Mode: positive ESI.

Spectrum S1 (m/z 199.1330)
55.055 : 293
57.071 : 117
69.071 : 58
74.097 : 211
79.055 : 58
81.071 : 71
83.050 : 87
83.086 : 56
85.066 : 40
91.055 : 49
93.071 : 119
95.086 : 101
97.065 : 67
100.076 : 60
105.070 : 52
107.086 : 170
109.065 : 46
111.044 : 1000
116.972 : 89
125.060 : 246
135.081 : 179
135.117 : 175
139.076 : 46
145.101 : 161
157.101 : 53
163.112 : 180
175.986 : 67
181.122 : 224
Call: Composition C11H19O3+; not identified further. Confidence 1.00. Collision energy 27.5.
Peak assignments: 55.055 = C4H7+ | 57.071 = C4H9+ | 69.071 = C5H9+ | 79.055 = C6H7+ | 81.071 = C6H9+ | 83.050 = C5H7O+ | 83.086 = C6H11+ | 85.066 = C5H9O+ | 91.055 = C7H7+ | 93.071 = C7H9+ | 95.086 = C7H11+ | 97.065 = C6H9O+ | 105.070 = C8H9+ loss of C3H10O3 | 107.086 = C8H11+ loss of C3H8O3 | 109.065 = C7H9O+ loss of C4H10O2 | 111.044 = C6H7O2+ loss of C5H12O | 125.060 = C7H9O2+ loss of C4H10O | 135.081 = C9H11O+ loss of C2H8O2 | 135.117 = C10H15+ loss of CH2O2 + H2O | 139.076 = C8H11O2+ loss of C3H8O | 145.101 = C11H13+ loss of 3 H2O | 163.112 = C11H15O+ loss of 2 H2O | 181.122 = C11H17O2+ loss of H2O

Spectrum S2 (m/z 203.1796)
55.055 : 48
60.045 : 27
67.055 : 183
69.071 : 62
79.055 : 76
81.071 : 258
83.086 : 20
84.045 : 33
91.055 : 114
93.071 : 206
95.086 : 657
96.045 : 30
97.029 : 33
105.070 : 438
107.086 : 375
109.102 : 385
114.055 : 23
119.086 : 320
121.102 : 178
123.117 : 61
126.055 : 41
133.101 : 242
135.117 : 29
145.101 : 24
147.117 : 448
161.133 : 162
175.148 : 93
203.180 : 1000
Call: Composition C15H23+; not identified further. Confidence 1.00. Collision energy 27.5.
Peak assignments: 55.055 = C4H7+ | 67.055 = C5H7+ | 69.071 = C5H9+ | 79.055 = C6H7+ | 81.071 = C6H9+ | 91.055 = C7H7+ | 93.071 = C7H9+ | 95.086 = C7H11+ | 105.070 = C8H9+ loss of C7H14 | 107.086 = C8H11+ loss of C7H12 | 109.102 = C8H13+ loss of C7H10 | 119.086 = C9H11+ loss of C6H12 | 121.102 = C9H13+ loss of C6H10 | 123.117 = C9H15+ loss of C6H8 | 133.101 = C10H13+ loss of C5H10 | 135.117 = C10H15+ loss of C5H8 | 147.117 = C11H15+ loss of C4H8 | 161.133 = C12H17+ loss of C3H6 | 175.148 = C13H19+ loss of C2H4 | 203.180 = precursor

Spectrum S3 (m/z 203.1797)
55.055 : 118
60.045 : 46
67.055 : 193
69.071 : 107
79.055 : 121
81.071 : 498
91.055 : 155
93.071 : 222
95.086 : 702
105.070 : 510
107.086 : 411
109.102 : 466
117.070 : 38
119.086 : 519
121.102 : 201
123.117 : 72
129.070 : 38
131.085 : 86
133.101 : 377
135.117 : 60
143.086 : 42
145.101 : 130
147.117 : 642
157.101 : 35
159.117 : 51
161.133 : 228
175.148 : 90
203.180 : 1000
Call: Composition C15H23+; not identified further. Confidence 1.00. Collision energy 27.5.
Peak assignments: 55.055 = C4H7+ | 67.055 = C5H7+ | 69.071 = C5H9+ | 79.055 = C6H7+ | 81.071 = C6H9+ | 91.055 = C7H7+ | 93.071 = C7H9+ | 95.086 = C7H11+ | 105.070 = C8H9+ loss of C7H14 | 107.086 = C8H11+ loss of C7H12 | 109.102 = C8H13+ loss of C7H10 | 117.070 = C9H9+ loss of C6H14 | 119.086 = C9H11+ loss of C6H12 | 121.102 = C9H13+ loss of C6H10 | 123.117 = C9H15+ loss of C6H8 | 131.085 = C10H11+ loss of C5H12 | 133.101 = C10H13+ loss of C5H10 | 135.117 = C10H15+ loss of C5H8 | 145.101 = C11H13+ loss of C4H10 | 147.117 = C11H15+ loss of C4H8 | 159.117 = C12H15+ loss of C3H8 | 161.133 = C12H17+ loss of C3H6 | 175.148 = C13H19+ loss of C2H4 | 203.180 = precursor

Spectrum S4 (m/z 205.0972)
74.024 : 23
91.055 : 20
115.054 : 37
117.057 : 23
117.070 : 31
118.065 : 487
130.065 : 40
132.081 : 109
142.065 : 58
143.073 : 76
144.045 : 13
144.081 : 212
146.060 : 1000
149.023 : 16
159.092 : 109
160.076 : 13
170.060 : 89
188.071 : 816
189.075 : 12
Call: Neutral formula C11H12N2O2 ([M+H]+); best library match Tryptophan, SMILES c1cccc2c(CC(N)C(=O)O)c[nH]c12. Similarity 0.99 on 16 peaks. Collision energy 27.5.
Peak assignments: 74.024 = C2H4NO2+ | 91.055 = C7H7+ | 115.054 = C9H7+ loss of C2H6N2O2 | 117.070 = C9H9+ loss of C2H4N2O2 | 118.065 = C8H8N+ loss of C3H5NO2 | 130.065 = C9H8N+ indolylmethyl (quinolinium) | 132.081 = C9H10N+ loss of C2H3NO2 | 142.065 = C10H8N+ loss of CH5NO2 | 144.081 = C10H10N+ loss of CH3NO2 | 146.060 = C9H8NO+ loss of C2H5NO | 159.092 = C10H11N2+ tryptophan immonium | 160.076 = C10H10NO+ loss of CH3NO | 170.060 = C11H8NO+ loss of H2O + NH3 | 188.071 = C11H10NO2+ loss of NH3

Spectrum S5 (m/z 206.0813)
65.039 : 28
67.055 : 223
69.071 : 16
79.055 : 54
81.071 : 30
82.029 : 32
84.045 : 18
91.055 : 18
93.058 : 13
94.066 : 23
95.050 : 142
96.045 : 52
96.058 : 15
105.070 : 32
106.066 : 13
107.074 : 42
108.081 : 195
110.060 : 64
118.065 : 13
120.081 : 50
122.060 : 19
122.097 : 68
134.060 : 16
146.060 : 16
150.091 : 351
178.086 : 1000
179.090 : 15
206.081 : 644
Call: Composition C11H12NO3+; not identified further. Confidence 1.00. Collision energy 27.5.
Peak assignments: 67.055 = C5H7+ | 79.055 = C6H7+ | 95.050 = C6H7O+ | 96.045 = C5H6NO+ | 108.081 = C7H10N+ loss of C4H2O3 | 110.060 = C6H8NO+ loss of C5H4O2 | 120.081 = C8H10N+ loss of C3H2O3 | 122.097 = C8H12N+ loss of C3O3 | 150.091 = C9H12NO+ loss of C2O2 | 178.086 = C10H12NO2+ loss of CO | 206.081 = precursor

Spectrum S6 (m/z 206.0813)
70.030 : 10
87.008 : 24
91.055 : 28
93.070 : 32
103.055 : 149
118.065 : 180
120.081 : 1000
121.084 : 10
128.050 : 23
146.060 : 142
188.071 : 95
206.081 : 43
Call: Composition C11H12NO3+; not identified further. Confidence 1.00. Collision energy 27.5.
Peak assignments: 103.055 = C8H7+ | 118.065 = C8H8N+ loss of C3H4O3 | 120.081 = C8H10N+ loss of C3H2O3 | 146.060 = C9H8NO+ loss of C2H4O2 | 188.071 = C11H10NO2+ loss of H2O | 206.081 = precursor
Ranked candidates for C11H11NO3 [M+H]+: 12% 3-(2,3-dihydroindol-1-yl)-3-oxopropanoic acid, O=C(O)CC(=O)N1CCc2ccccc21 | 3% O=C(O)CC(=O)NC=Cc1ccccc1 (in silico) | 85% not listed

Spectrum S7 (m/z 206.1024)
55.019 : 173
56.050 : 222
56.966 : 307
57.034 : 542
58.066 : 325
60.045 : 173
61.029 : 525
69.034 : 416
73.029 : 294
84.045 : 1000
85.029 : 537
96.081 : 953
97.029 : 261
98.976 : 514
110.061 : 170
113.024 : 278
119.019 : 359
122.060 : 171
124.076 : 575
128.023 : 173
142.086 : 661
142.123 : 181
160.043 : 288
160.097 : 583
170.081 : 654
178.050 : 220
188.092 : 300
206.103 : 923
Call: Likely formula C8H15NO5 ([M+H]+, ion C8H16NO5+). Confidence 0.92. Collision energy 27.5.
Peak assignments: 55.019 = C3H3O+ | 56.050 = C3H6N+ | 57.034 = C3H5O+ | 58.066 = C3H8N+ | 60.045 = C2H6NO+ | 61.029 = C2H5O2+ | 69.034 = C4H5O+ | 73.029 = C3H5O2+ | 84.045 = C4H6NO+ | 85.029 = C4H5O2+ | 96.081 = C6H10N+ | 97.029 = C5H5O2+ | 110.061 = C6H8NO+ loss of C2H8O4 | 113.024 = C5H5O3+ loss of C3H11NO2 | 122.060 = C7H8NO+ loss of CH8O4 | 124.076 = C7H10NO+ loss of CH6O4 | 142.086 = C7H12NO2+ loss of CH2O2 + H2O | 160.097 = C7H14NO3+ loss of CH2O2 | 170.081 = C8H12NO3+ loss of 2 H2O | 188.092 = C8H14NO4+ loss of H2O | 206.103 = precursor

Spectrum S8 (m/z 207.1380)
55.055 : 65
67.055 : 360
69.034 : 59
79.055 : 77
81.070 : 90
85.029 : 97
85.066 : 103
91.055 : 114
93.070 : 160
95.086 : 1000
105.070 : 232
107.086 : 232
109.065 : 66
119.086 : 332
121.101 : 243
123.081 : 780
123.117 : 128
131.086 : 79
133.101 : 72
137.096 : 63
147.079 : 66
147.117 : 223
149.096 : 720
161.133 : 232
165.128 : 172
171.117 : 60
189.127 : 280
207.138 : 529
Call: Composition C13H19O2+; not identified further. Confidence 1.00. Collision energy 27.5.
Peak assignments: 55.055 = C4H7+ | 67.055 = C5H7+ | 69.034 = C4H5O+ | 79.055 = C6H7+ | 81.070 = C6H9+ | 85.029 = C4H5O2+ | 85.066 = C5H9O+ | 91.055 = C7H7+ | 93.070 = C7H9+ | 95.086 = C7H11+ | 105.070 = C8H9+ | 107.086 = C8H11+ | 109.065 = C7H9O+ loss of C6H10O | 119.086 = C9H11+ loss of C4H8O2 | 121.101 = C9H13+ loss of C4H6O2 | 123.081 = C8H11O+ loss of C5H8O | 123.117 = C9H15+ loss of C4H4O2 | 131.086 = C10H11+ loss of C3H8O2 | 133.101 = C10H13+ loss of C3H6O2 | 137.096 = C9H13O+ loss of C4H6O | 147.117 = C11H15+ loss of C2H4O2 | 149.096 = C10H13O+ loss of C3H6O | 161.133 = C12H17+ loss of CH2O2 | 165.128 = C11H17O+ loss of C2H2O | 171.117 = C13H15+ loss of 2 H2O | 189.127 = C13H17O+ loss of H2O | 207.138 = precursor
Ranked candidates for C13H18O2 [M+H]+: 8% 4-Oxo-b-ionone, CC(=O)C=CC1=C(C)C(=O)CCC1(C)C | 5% 3,5,5-trimethyl-4-[(E)-3-oxobut-1-enyl]cyclohex-2-en-1-one, CC(=O)C=CC1C(C)=CC(=O)CC1(C)C | 87% not listed

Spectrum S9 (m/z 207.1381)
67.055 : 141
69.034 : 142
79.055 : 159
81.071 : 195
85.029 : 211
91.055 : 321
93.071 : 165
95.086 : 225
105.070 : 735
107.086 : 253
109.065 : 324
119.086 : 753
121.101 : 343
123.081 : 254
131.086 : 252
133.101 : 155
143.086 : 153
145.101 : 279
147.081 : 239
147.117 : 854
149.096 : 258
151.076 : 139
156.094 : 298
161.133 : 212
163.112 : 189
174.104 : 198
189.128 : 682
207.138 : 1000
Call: Likely formula C13H18O2 ([M+H]+, ion C13H19O2+). Confidence 0.77. Collision energy 27.5.
Peak assignments: 67.055 = C5H7+ | 69.034 = C4H5O+ | 79.055 = C6H7+ | 81.071 = C6H9+ | 85.029 = C4H5O2+ | 91.055 = C7H7+ | 93.071 = C7H9+ | 95.086 = C7H11+ | 105.070 = C8H9+ | 107.086 = C8H11+ | 109.065 = C7H9O+ loss of C6H10O | 119.086 = C9H11+ loss of C4H8O2 | 121.101 = C9H13+ loss of C4H6O2 | 123.081 = C8H11O+ loss of C5H8O | 131.086 = C10H11+ loss of C3H8O2 | 133.101 = C10H13+ loss of C3H6O2 | 143.086 = C11H11+ loss of C2H8O2 | 145.101 = C11H13+ loss of C2H6O2 | 147.081 = C10H11O+ loss of C3H8O | 147.117 = C11H15+ loss of C2H4O2 | 149.096 = C10H13O+ loss of C3H6O | 151.076 = C9H11O2+ loss of C4H8 | 156.094 = C12H12+• | 161.133 = C12H17+ loss of CH2O2 | 163.112 = C11H15O+ loss of C2H4O | 174.104 = C12H14O+• | 189.128 = C13H17O+ loss of H2O | 207.138 = precursor
Ranked candidates for C13H18O2 [M+H]+: 5% CC1=CCC2(O1)C(C)=CC(=O)CC2(C)C | 5% 4-Oxo-b-ionone, CC(=O)C=CC1=C(C)C(=O)CCC1(C)C | 5% 3,5,5-trimethyl-4-[(E)-3-oxobut-1-enyl]cyclohex-2-en-1-one, CC(=O)C=CC1C(C)=CC(=O)CC1(C)C | 3% C=C1C=CCC(C)(C)C1(O)C=CC(C)=O | 82% not listed

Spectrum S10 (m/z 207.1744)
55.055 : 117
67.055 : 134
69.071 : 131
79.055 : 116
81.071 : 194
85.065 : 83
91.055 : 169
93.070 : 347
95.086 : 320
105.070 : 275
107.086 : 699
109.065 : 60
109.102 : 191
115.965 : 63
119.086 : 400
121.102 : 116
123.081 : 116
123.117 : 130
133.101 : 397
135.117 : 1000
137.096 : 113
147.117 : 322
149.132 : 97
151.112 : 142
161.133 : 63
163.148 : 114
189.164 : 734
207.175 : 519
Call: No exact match. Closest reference: Dihydrojasmonic Acid, CCCCCC1C(=O)CCC1CC(=O)O ([M+H-2H2O]+ 177.1274), shifted by +30.0470 (+C2H6). Ion formula C14H23O+. The link is tentative. Collision energy 27.5.
Peak assignments: 55.055 = C4H7+ | 67.055 = C5H7+ | 69.071 = C5H9+ | 79.055 = C6H7+ | 81.071 = C6H9+ | 85.065 = C5H9O+ | 91.055 = C7H7+ | 93.070 = C7H9+ | 95.086 = C7H11+ | 105.070 = C8H9+ | 107.086 = C8H11+ | 109.065 = C7H9O+ loss of C7H14 | 109.102 = C8H13+ loss of C6H10O | 119.086 = C9H11+ loss of C5H12O | 121.102 = C9H13+ loss of C5H10O | 123.081 = C8H11O+ loss of C6H12 | 123.117 = C9H15+ loss of C5H8O | 133.101 = C10H13+ loss of C4H10O | 135.117 = C10H15+ loss of C4H8O | 137.096 = C9H13O+ loss of C5H10 | 147.117 = C11H15+ loss of C3H8O | 149.132 = C11H17+ loss of C3H6O | 151.112 = C10H15O+ loss of C4H8 | 161.133 = C12H17+ loss of C2H6O | 163.148 = C12H19+ loss of C2H4O | 189.164 = C14H21+ loss of H2O | 207.175 = precursor

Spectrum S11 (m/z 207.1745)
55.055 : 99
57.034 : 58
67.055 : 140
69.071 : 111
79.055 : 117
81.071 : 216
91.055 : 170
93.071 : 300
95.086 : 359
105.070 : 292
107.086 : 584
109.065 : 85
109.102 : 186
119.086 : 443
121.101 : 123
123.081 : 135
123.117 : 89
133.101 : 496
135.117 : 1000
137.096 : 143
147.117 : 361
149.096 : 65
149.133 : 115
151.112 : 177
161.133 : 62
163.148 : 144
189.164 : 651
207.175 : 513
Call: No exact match. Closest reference: Dihydrojasmonic Acid, CCCCCC1C(=O)CCC1CC(=O)O ([M+H-2H2O]+ 177.1274), shifted by +30.0470 (+C2H6). Ion formula C14H23O+. The scaffold is a hypothesis. Collision energy 27.5.
Peak assignments: 55.055 = C4H7+ | 57.034 = C3H5O+ | 67.055 = C5H7+ | 69.071 = C5H9+ | 79.055 = C6H7+ | 81.071 = C6H9+ | 91.055 = C7H7+ | 93.071 = C7H9+ | 95.086 = C7H11+ | 105.070 = C8H9+ | 107.086 = C8H11+ | 109.065 = C7H9O+ loss of C7H14 | 109.102 = C8H13+ loss of C6H10O | 119.086 = C9H11+ loss of C5H12O | 121.101 = C9H13+ loss of C5H10O | 123.081 = C8H11O+ loss of C6H12 | 123.117 = C9H15+ loss of C5H8O | 133.101 = C10H13+ loss of C4H10O | 135.117 = C10H15+ loss of C4H8O | 137.096 = C9H13O+ loss of C5H10 | 147.117 = C11H15+ loss of C3H8O | 149.096 = C10H13O+ loss of C4H10 | 149.133 = C11H17+ loss of C3H6O | 151.112 = C10H15O+ loss of C4H8 | 161.133 = C12H17+ loss of C2H6O | 163.148 = C12H19+ loss of C2H4O | 189.164 = C14H21+ loss of H2O | 207.175 = precursor

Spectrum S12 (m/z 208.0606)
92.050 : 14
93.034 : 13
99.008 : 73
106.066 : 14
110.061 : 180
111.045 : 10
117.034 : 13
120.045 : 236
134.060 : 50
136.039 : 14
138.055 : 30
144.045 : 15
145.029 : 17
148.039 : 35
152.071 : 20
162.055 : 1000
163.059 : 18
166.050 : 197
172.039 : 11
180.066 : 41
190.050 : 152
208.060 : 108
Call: Likely formula C10H9NO4 ([M+H]+, ion C10H10NO4+). Confidence 0.86. Collision energy 27.5.
Peak assignments: 99.008 = C4H3O3+ | 110.061 = C6H8NO+ loss of C4H2O3 | 120.045 = C7H6NO+ loss of C3H4O3 | 134.060 = C8H8NO+ loss of C2H2O3 | 162.055 = C9H8NO2+ loss of CH2O2 | 166.050 = C8H8NO3+ loss of C2H2O | 180.066 = C9H10NO3+ loss of CO | 190.050 = C10H8NO3+ loss of H2O | 208.060 = precursor

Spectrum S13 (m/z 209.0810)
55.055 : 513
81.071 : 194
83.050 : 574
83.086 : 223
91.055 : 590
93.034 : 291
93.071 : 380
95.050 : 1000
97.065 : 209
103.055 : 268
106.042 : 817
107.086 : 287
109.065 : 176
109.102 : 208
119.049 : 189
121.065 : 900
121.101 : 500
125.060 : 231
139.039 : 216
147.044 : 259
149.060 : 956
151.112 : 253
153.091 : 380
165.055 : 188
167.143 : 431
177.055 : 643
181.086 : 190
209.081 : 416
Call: Composition C11H13O4+; not identified further. Confidence 1.00. Collision energy 27.5.
Peak assignments: 55.055 = C4H7+ | 81.071 = C6H9+ | 83.050 = C5H7O+ | 91.055 = C7H7+ | 93.034 = C6H5O+ | 93.071 = C7H9+ | 95.050 = C6H7O+ | 97.065 = C6H9O+ | 103.055 = C8H7+ | 106.042 = C7H6O+• | 107.086 = C8H11+ | 109.065 = C7H9O+ | 109.102 = C8H13+ loss of C3O4 | 119.049 = C8H7O+ loss of C3H6O3 | 121.065 = C8H9O+ loss of C3H4O3 | 121.101 = C9H13+ loss of C2O4 | 125.060 = C7H9O2+ loss of C4H4O2 | 139.039 = C7H7O3+ loss of C4H6O | 147.044 = C9H7O2+ loss of C2H6O2 | 149.060 = C9H9O2+ loss of C2H4O2 | 153.091 = C9H13O2+ loss of C2O2 | 165.055 = C9H9O3+ loss of C2H4O | 177.055 = C10H9O3+ loss of CH4O | 181.086 = C10H13O3+ loss of CO | 209.081 = precursor

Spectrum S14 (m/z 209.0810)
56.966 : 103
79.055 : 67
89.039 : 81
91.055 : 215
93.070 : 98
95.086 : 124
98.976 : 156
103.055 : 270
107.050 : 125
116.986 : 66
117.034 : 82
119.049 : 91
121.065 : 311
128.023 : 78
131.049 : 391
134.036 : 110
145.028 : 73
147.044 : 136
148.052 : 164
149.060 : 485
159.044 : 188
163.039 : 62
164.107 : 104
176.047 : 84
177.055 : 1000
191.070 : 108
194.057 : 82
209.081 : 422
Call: Composition C11H13O4+; not identified further. Confidence 1.00. Collision energy 27.5.
Peak assignments: 79.055 = C6H7+ | 89.039 = C7H5+ | 91.055 = C7H7+ | 93.070 = C7H9+ | 95.086 = C7H11+ | 103.055 = C8H7+ | 107.050 = C7H7O+ | 117.034 = C8H5O+ loss of C3H8O3 | 119.049 = C8H7O+ loss of C3H6O3 | 121.065 = C8H9O+ loss of C3H4O3 | 131.049 = C9H7O+ loss of C2H6O3 | 134.036 = C8H6O2+• | 145.028 = C9H5O2+ loss of C2H8O2 | 147.044 = C9H7O2+ loss of C2H6O2 | 148.052 = C9H8O2+• | 149.060 = C9H9O2+ loss of C2H4O2 | 159.044 = C10H7O2+ loss of CH6O2 | 163.039 = C9H7O3+ loss of C2H6O | 177.055 = C10H9O3+ loss of CH4O | 191.070 = C11H11O3+ loss of H2O | 209.081 = precursor

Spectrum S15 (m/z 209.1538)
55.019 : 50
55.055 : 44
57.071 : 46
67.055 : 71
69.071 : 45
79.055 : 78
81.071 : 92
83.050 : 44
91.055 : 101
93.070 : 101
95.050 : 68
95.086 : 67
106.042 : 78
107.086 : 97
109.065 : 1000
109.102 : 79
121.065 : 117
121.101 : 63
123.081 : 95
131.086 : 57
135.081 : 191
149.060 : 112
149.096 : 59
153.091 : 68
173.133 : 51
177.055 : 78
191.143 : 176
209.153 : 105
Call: Composition C13H21O2+; not identified further. Confidence 1.00. Collision energy 27.5.
Peak assignments: 55.019 = C3H3O+ | 55.055 = C4H7+ | 57.071 = C4H9+ | 67.055 = C5H7+ | 69.071 = C5H9+ | 79.055 = C6H7+ | 81.071 = C6H9+ | 83.050 = C5H7O+ | 91.055 = C7H7+ | 93.070 = C7H9+ | 95.050 = C6H7O+ | 95.086 = C7H11+ | 107.086 = C8H11+ | 109.065 = C7H9O+ | 109.102 = C8H13+ | 121.065 = C8H9O+ loss of C5H12O | 121.101 = C9H13+ loss of C4H8O2 | 123.081 = C8H11O+ loss of C5H10O | 131.086 = C10H11+ loss of C3H10O2 | 135.081 = C9H11O+ loss of C4H10O | 149.096 = C10H13O+ loss of C3H8O | 153.091 = C9H13O2+ loss of C4H8 | 173.133 = C13H17+ loss of 2 H2O | 191.143 = C13H19O+ loss of H2O | 209.153 = precursor

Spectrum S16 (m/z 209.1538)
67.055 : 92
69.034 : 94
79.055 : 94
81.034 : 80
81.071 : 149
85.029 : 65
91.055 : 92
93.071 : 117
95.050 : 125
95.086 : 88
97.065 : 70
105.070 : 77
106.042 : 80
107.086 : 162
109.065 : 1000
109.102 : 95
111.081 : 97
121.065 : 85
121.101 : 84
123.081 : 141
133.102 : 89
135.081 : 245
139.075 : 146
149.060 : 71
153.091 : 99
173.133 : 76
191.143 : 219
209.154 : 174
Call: Composition C13H21O2+; not identified further. Confidence 1.00. Collision energy 27.5.
Peak assignments: 67.055 = C5H7+ | 69.034 = C4H5O+ | 79.055 = C6H7+ | 81.034 = C5H5O+ | 81.071 = C6H9+ | 85.029 = C4H5O2+ | 91.055 = C7H7+ | 93.071 = C7H9+ | 95.050 = C6H7O+ | 95.086 = C7H11+ | 97.065 = C6H9O+ | 105.070 = C8H9+ | 107.086 = C8H11+ | 109.065 = C7H9O+ | 109.102 = C8H13+ | 111.081 = C7H11O+ loss of C6H10O | 121.065 = C8H9O+ loss of C5H12O | 121.101 = C9H13+ loss of C4H8O2 | 123.081 = C8H11O+ loss of C5H10O | 133.102 = C10H13+ loss of C3H8O2 | 135.081 = C9H11O+ loss of C4H10O | 139.075 = C8H11O2+ loss of C5H10 | 153.091 = C9H13O2+ loss of C4H8 | 173.133 = C13H17+ loss of 2 H2O | 191.143 = C13H19O+ loss of H2O | 209.154 = precursor

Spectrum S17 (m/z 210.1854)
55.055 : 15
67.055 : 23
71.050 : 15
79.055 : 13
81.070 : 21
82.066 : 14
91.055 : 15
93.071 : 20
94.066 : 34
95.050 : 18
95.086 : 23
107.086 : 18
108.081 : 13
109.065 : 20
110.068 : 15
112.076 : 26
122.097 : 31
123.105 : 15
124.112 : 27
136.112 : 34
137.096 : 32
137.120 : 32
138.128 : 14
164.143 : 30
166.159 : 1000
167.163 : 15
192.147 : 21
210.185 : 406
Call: Composition C13H24NO+; not identified further. Confidence 0.99. Collision energy 27.5.
Peak assignments: 166.159 = C11H20N+ loss of C2H4O | 210.185 = precursor

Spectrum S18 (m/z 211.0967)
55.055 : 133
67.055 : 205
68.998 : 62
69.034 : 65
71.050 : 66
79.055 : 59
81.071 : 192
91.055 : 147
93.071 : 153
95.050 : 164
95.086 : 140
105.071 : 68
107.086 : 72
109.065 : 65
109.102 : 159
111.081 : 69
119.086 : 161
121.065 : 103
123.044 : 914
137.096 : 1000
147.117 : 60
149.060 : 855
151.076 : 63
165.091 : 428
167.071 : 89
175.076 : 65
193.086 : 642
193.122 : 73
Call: Likely formula C11H14O4 ([M+H]+, ion C11H15O4+). Confidence 0.92. Collision energy 27.5.
Peak assignments: 55.055 = C4H7+ | 67.055 = C5H7+ | 68.998 = C3HO2+ | 69.034 = C4H5O+ | 71.050 = C4H7O+ | 79.055 = C6H7+ | 81.071 = C6H9+ | 91.055 = C7H7+ | 93.071 = C7H9+ | 95.050 = C6H7O+ | 95.086 = C7H11+ | 105.071 = C8H9+ | 107.086 = C8H11+ | 109.065 = C7H9O+ | 109.102 = C8H13+ | 111.081 = C7H11O+ | 119.086 = C9H11+ loss of C2H4O4 | 121.065 = C8H9O+ loss of C3H6O3 | 123.044 = C7H7O2+ loss of C4H8O2 | 137.096 = C9H13O+ loss of C2H2O3 | 149.060 = C9H9O2+ loss of C2H6O2 | 151.076 = C9H11O2+ loss of C2H4O2 | 165.091 = C10H13O2+ loss of CH2O2 | 167.071 = C9H11O3+ loss of C2H4O | 175.076 = C11H11O2+ loss of 2 H2O | 193.086 = C11H13O3+ loss of H2O
Ranked candidates for C11H14O4 [M+H]+: 28% O=C(O)CCCCc1cc(O)cc(O)c1 | 5% 5-34DiHydroxyPhenylValeric acid, O=C(O)CCCCc1ccc(O)c(O)c1 | 5% 5-(3',5')-Dihydroxyphenyl-gamma-valerolactone, Oc1cc(O)cc(CC2CCC(O)O2)c1 | 62% not listed

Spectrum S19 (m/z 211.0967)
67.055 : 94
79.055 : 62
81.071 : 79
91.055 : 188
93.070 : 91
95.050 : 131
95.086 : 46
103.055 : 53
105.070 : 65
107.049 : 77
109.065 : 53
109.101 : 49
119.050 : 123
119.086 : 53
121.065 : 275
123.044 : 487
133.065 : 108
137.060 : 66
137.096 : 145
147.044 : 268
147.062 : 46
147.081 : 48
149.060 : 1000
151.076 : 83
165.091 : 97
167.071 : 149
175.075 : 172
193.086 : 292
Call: Likely formula C11H14O4 ([M+H]+, ion C11H15O4+). Confidence 0.84. Collision energy 27.5.
Peak assignments: 67.055 = C5H7+ | 79.055 = C6H7+ | 81.071 = C6H9+ | 91.055 = C7H7+ | 93.070 = C7H9+ | 95.050 = C6H7O+ | 95.086 = C7H11+ | 103.055 = C8H7+ | 105.070 = C8H9+ | 107.049 = C7H7O+ | 109.065 = C7H9O+ | 109.101 = C8H13+ | 119.050 = C8H7O+ loss of C3H8O3 | 119.086 = C9H11+ loss of C2H4O4 | 121.065 = C8H9O+ loss of C3H6O3 | 123.044 = C7H7O2+ loss of C4H8O2 | 133.065 = C9H9O+ loss of C2H6O3 | 137.060 = C8H9O2+ loss of C3H6O2 | 137.096 = C9H13O+ loss of C2H2O3 | 147.044 = C9H7O2+ loss of C2H8O2 | 147.081 = C10H11O+ loss of CH2O2 + H2O | 149.060 = C9H9O2+ loss of C2H6O2 | 151.076 = C9H11O2+ loss of C2H4O2 | 165.091 = C10H13O2+ loss of CH2O2 | 167.071 = C9H11O3+ loss of C2H4O | 175.075 = C11H11O2+ loss of 2 H2O | 193.086 = C11H13O3+ loss of H2O
Ranked candidates for C11H14O4 [M+H]+: 28% 5-(3',5')-Dihydroxyphenyl-gamma-valerolactone, Oc1cc(O)cc(CC2CCC(O)O2)c1 | 8% O=C(O)CCCCc1cc(O)cc(O)c1 | 64% not listed

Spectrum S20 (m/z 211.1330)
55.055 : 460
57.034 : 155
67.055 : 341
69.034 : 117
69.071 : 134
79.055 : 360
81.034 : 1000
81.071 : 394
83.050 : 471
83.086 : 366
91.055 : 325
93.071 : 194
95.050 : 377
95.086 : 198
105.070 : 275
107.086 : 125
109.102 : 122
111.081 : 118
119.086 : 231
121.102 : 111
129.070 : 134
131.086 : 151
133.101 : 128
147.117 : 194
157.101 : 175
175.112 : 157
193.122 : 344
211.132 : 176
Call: Composition C12H19O3+; not identified further. Confidence 1.00. Collision energy 27.5.
Peak assignments: 55.055 = C4H7+ | 57.034 = C3H5O+ | 67.055 = C5H7+ | 69.034 = C4H5O+ | 69.071 = C5H9+ | 79.055 = C6H7+ | 81.034 = C5H5O+ | 81.071 = C6H9+ | 83.050 = C5H7O+ | 83.086 = C6H11+ | 91.055 = C7H7+ | 93.071 = C7H9+ | 95.050 = C6H7O+ | 95.086 = C7H11+ | 105.070 = C8H9+ | 107.086 = C8H11+ | 109.102 = C8H13+ | 111.081 = C7H11O+ | 119.086 = C9H11+ loss of C3H8O3 | 121.102 = C9H13+ loss of C3H6O3 | 129.070 = C10H9+ loss of C2H10O3 | 131.086 = C10H11+ loss of C2H8O3 | 133.101 = C10H13+ loss of C2H6O3 | 147.117 = C11H15+ loss of CH2O2 + H2O | 157.101 = C12H13+ loss of 3 H2O | 175.112 = C12H15O+ loss of 2 H2O | 193.122 = C12H17O2+ loss of H2O | 211.132 = precursor
Ranked candidates for C12H18O3 [M+H]+: 47% 2-furan-octanoic acid, O=C(O)CCCCCCCc1ccco1 | 53% not listed

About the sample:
Species named by the depositors: Toxicodendron succedaneum
Mass spectrometer: Q Exactive
Dataset: Reference metabolome of Toxicodendron succedaneum, several tissues, redundant spectra removed
